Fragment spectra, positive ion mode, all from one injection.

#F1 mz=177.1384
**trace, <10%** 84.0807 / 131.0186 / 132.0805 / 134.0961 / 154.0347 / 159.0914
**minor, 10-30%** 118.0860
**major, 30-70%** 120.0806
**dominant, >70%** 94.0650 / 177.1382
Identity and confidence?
Composition C11H17N2+; not identified further. Estimated probability 1.00. Retention 0.3 min.
Ranked candidates: 20% N-Methylnicotinium, CN1CCCC1c1ccc[n+](C)c1 as [M]+ | 6% Methylnicotine, Cc1ccc(C2CCCN2C)cn1 as [M+H]+ | 74% other
Annotated peaks: m/z 177.1382 C11H17N2+ (precursor) | m/z 134.0961 C9H12N+ (C2H5N lost) | m/z 120.0806 C8H10N+ (C3H7N lost) | m/z 94.0650 C6H8N+ (C5H9N lost) | m/z 84.0807 C5H10N+ (C6H7N lost)

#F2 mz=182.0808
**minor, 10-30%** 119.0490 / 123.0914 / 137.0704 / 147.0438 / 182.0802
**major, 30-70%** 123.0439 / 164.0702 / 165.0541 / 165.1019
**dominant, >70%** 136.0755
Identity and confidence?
Ion C9H12NO3+, likely [M+H]+ of C9H11NO3; structure open. Estimated probability 0.91. Retention 0.4 min.
Ranked candidates for C9H11NO3 [M+H]+: 45% Tyrosine, NC(Cc1ccc(O)cc1)C(=O)O | 10% o-Tyrosine, NC(Cc1ccccc1O)C(=O)O | 4% 3-Hydroxyphenylalanine, NC(Cc1cccc(O)c1)C(=O)O | 41% other
Annotated peaks: m/z 182.0802 C9H12NO3+ (precursor) | m/z 165.0541 C9H9O3+ (NH3 lost) | m/z 164.0702 C9H10NO2+ (H2O lost) | m/z 147.0438 C9H7O2+ (H2O + NH3 lost) | m/z 136.0755 C8H10NO+ (CH2O2 lost) | m/z 123.0439 C7H7O2+ (C2H5NO lost) | m/z 119.0490 C8H7O+ (CH5NO2 lost)

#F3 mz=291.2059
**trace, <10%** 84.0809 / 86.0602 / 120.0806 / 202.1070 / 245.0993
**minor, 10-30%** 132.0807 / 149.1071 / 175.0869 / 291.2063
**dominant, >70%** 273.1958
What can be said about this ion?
Ion C17H27N2O2+, likely [M+H]+ of C17H26N2O2; structure open. Estimated probability 0.98. Retention 2.0 min.
Annotated peaks: m/z 291.2063 C17H27N2O2+ (precursor) | m/z 273.1958 C17H25N2O+ (H2O lost) | m/z 175.0869 C10H11N2O+ | m/z 149.1071 C9H13N2+ | m/z 132.0807 C9H10N+ | m/z 86.0602 C4H8NO+

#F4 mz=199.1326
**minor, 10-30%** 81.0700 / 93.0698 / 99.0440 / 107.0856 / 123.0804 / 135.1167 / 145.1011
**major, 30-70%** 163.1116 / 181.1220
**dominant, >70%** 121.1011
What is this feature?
No annotation. Retention 2.4 min.

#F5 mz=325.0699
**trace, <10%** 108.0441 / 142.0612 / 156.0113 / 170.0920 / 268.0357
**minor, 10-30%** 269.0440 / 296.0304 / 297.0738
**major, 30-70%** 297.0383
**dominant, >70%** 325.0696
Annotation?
Composition C18H13O6+; not identified further. Estimated probability 0.98. Retention 3.2 min.
Annotated peaks: m/z 325.0696 C18H13O6+ (precursor) | m/z 297.0383 C16H9O6+ (C2H4 lost) | m/z 269.0440 C15H9O5+ (C3H4O lost)

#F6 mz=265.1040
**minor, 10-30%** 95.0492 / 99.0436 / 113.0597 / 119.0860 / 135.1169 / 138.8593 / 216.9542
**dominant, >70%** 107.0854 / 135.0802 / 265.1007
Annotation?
Ion C12H18NaO5+, likely [M+Na]+ of C12H18O5; structure open. Estimated probability 0.98. Retention 3.3 min.
Annotated peaks: m/z 135.1169 C10H15+ | m/z 135.0802 C9H11O+ | m/z 119.0860 C9H11+ | m/z 113.0597 C6H9O2+ | m/z 107.0854 C8H11+ | m/z 99.0436 C5H7O2+ | m/z 95.0492 C6H7O+

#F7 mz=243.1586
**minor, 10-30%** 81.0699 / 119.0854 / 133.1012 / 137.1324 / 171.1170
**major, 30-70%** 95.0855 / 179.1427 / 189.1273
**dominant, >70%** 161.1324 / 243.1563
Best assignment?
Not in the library, but it fragments like Dodecanedioic acid (O=C(O)CCCCCCCCCCC(=O)O) offset by +12.0000 = +C. (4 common, 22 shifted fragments) So [M+H]+ of C13H22O4. The scaffold is a hypothesis. Retention 3.6 min.
Annotated peaks: m/z 243.1563 C13H23O4+ (precursor) | m/z 189.1273 C13H17O+ (3 H2O lost) | m/z 179.1427 C12H19O+ (CH2O2 + H2O lost) | m/z 171.1170 C13H15+ (H8O4 lost) | m/z 161.1324 C12H17+ (CH6O4 lost) | m/z 137.1324 C10H17+ | m/z 133.1012 C10H13+ | m/z 119.0854 C9H11+ | m/z 95.0855 C7H11+ | m/z 81.0699 C6H9+

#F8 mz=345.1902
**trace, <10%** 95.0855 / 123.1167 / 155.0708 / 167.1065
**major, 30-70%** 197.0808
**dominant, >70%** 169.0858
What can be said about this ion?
Tentative composition C17H29O7+. Estimated probability 0.66. Retention 4.1 min.
Annotated peaks: m/z 197.0808 C10H13O4+ | m/z 169.0858 C9H13O3+

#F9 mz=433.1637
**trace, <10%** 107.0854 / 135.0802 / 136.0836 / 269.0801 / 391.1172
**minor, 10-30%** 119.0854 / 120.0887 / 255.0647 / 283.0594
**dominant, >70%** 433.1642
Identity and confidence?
Ion C26H25O6+, likely [M+H]+ of C26H24O6; structure open. Estimated probability 0.98. Retention 4.6 min.
Annotated peaks: m/z 433.1642 C26H25O6+ (precursor) | m/z 391.1172 C23H19O6+ (C3H6 lost) | m/z 283.0594 C16H11O5+ | m/z 269.0801 C16H13O4+ | m/z 255.0647 C15H11O4+ | m/z 135.0802 C9H11O+ | m/z 119.0854 C9H11+ | m/z 107.0854 C8H11+

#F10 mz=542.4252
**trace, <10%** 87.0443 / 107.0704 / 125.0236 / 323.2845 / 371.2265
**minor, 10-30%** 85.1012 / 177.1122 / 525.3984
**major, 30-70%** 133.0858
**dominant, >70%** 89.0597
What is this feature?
Ion C27H60NO9+, likely [M+NH4]+ of C27H56O9; structure open. Class: Organooxygen compounds. Estimated probability 0.96. Retention 5.4 min.
Ranked candidates for C27H56O9 [M+NH4]+: 18% CCCCCCCCCCCOCCOCCOCCOCCOCCOCCOCCOCCO | 10% CCCCCCCCCC(C)OCCOCCOCCOCCOCCOCCOCCOCCO (in silico) | 4% CCCCCCCCC(CC)OCCOCCOCCOCCOCCOCCOCCOCCO (in silico) | 68% other
Annotated peaks: m/z 525.3984 C27H57O9+ (NH3 lost) | m/z 371.2265 C16H35O9+ | m/z 177.1122 C8H17O4+ | m/z 133.0858 C6H13O3+ | m/z 89.0597 C4H9O2+ | m/z 85.1012 C6H13+

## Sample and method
Species: Homo sapiens
Acquired on: Q Exactive
Method: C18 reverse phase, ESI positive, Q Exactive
Material: tooth powder
Clinical group: no disease reported
Extract: methanol-water (1:1)
Project: phase2 1000 teeth
MassIVE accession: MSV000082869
